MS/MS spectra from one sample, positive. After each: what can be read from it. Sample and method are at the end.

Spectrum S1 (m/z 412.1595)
- 159.0806 : 124 <C11H11O+>
- 183.1173 : 131 <C14H15+>
- 187.1117 : 122 <C13H15O+>
- 213.1267 : 139
- 215.1071 : 146 <C14H15O2+>
- 227.1072 : 141 <C15H15O2+>
- 239.1078 : 155 <C16H15O2+>
- 241.1215 : 227
- 243.1025 : 200 <C15H15O3+>
- 257.1169 : 153 <C16H17O3+>
- 267.1026 : 191 <C17H15O3+>
- 267.1362 : 140
- 269.1188 : 131
- 271.1322 : 145
- 285.1121 : 371 <C17H17O4+>
- 285.1483 : 184 <C18H21O3+>
- 287.1281 : 136 <C17H19O4+>
- 295.1326 : 165
- 303.1226 : 256 <C17H19O5+>
- 313.1070 : 380 <C18H17O5+ (CH9NO4 lost)>
- 313.1436 : 324
- 317.1023 : 144 <C17H17O6+ (C2H9NO3 lost)>
- 331.1176 : 617 <C18H19O6+ (CH7NO3 lost)>
- 331.1544 : 336
- 341.1012 : 169
- 341.1386 : 244
- 348.1478 : 124
- 349.1288 : 406 <C18H21O7+ (CH5NO2 lost)>
- 359.1122 : 565 <C19H19O7+ (2 H2O + NH3 lost)>
- 359.1496 : 497
- 377.1227 : 1000 <C19H21O8+ (H2O + NH3 lost)>
- 377.1613 : 534
- 394.1497 : 225 <C19H24NO8+ (H2O lost)>
- 395.1303 : 640
- 395.1720 : 181
- 412.1545 : 263
ID: Ion formula C19H26NO9+; adduct and structure open. It comes off at 3.9 min.

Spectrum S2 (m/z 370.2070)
- 89.0602 : 443 <C4H9O2+>
- 99.0444 : 401 <C5H7O2+>
- 101.0237 : 345 <C4H5O3+>
- 113.0600 : 218 <C6H9O2+>
- 133.0858 : 159 <C6H13O3+>
- 141.0545 : 121 <C7H9O3+>
- 145.0495 : 1000 <C6H9O4+>
- 159.0653 : 225 <C7H11O4+>
- 185.0811 : 178 <C9H13O4+>
- 189.0759 : 143 <C8H13O5+>
- 189.0914 : 59 <C12H13O2+>
- 201.0910 : 68 <C13H13O2+>
- 203.0910 : 512 <C9H15O5+>
- 215.1071 : 84
- 227.1072 : 74
- 229.1219 : 84
- 233.1022 : 96
- 243.1018 : 97
- 243.1378 : 86
- 245.1168 : 73
- 261.1117 : 112
- 271.0972 : 100
- 271.1329 : 107
- 277.1279 : 510 <C12H21O7+ (C3H11NO2 lost)>
- 289.1076 : 230
- 289.1439 : 167
- 299.1282 : 94
- 307.1181 : 188
- 317.1021 : 191
- 317.1389 : 205
- 334.1310 : 61
- 335.1123 : 358
- 335.1700 : 494 <C15H27O8+ (H2O + NH3 lost)>
- 352.1396 : 104
- 353.1234 : 296
- 353.1608 : 165
ID: C15H32NO9+; most likely C15H28O9 as [M+NH4]+. No structure assigned. It comes off at 3.9 min.

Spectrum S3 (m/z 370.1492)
- 89.0602 : 470 <C4H9O2+>
- 99.0444 : 395 <C5H7O2+>
- 101.0237 : 341 <C4H5O3+>
- 113.0600 : 201 <C6H9O2+>
- 133.0860 : 187 <C6H13O3+>
- 141.0545 : 97 <C7H9O3+>
- 145.0495 : 1000 <C6H9O4+>
- 159.0652 : 251 <C7H11O4+>
- 177.1118 : 71 <C8H17O4+>
- 185.0810 : 177 <C9H13O4+>
- 189.0759 : 157 <C8H13O5+>
- 199.1113 : 77 <C14H15O+>
- 201.0912 : 71 <C13H13O2+>
- 203.0912 : 541 <C9H15O5+>
- 215.1067 : 89 <C14H15O2+>
- 233.0995 : 135
- 243.1015 : 105 <C15H15O3+>
- 243.1371 : 110
- 245.1169 : 72 <C15H17O3+>
- 261.1126 : 120 <C15H17O4+>
- 271.0968 : 102 <C16H15O4+ (CH9NO4 lost)>
- 271.1329 : 125
- 277.1281 : 523 <C12H21O7+ (C5H3NO lost)>
- 289.1072 : 229 <C16H17O5+ (CH7NO3 lost)>
- 289.1433 : 157
- 299.1278 : 94
- 307.1183 : 187 <C16H19O6+ (CH5NO2 lost)>
- 317.1018 : 183 <C17H17O6+ (2 H2O + NH3 lost)>
- 317.1386 : 237
- 334.1307 : 70
- 335.1121 : 356
- 335.1695 : 499
- 352.1402 : 89 <C17H22NO7+ (H2O lost)>
- 353.1234 : 262 <C17H21O8+ (NH3 lost)>
- 353.1601 : 148
- 370.1449 : 79
ID: Ion formula C17H24NO8+; adduct and structure open. It comes off at 3.9 min.

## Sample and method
Source given for the study: environmental samples
Acquired on: Q Exactive
Run details: material: seawater dissolved organic matter; method: C18 reverse phase, Q Exactive; depth (m): 10; extract: solid phase extraction (PPL), methanol elution; setting: reef
Data set: DOM samples from Aruba 2019
Accession: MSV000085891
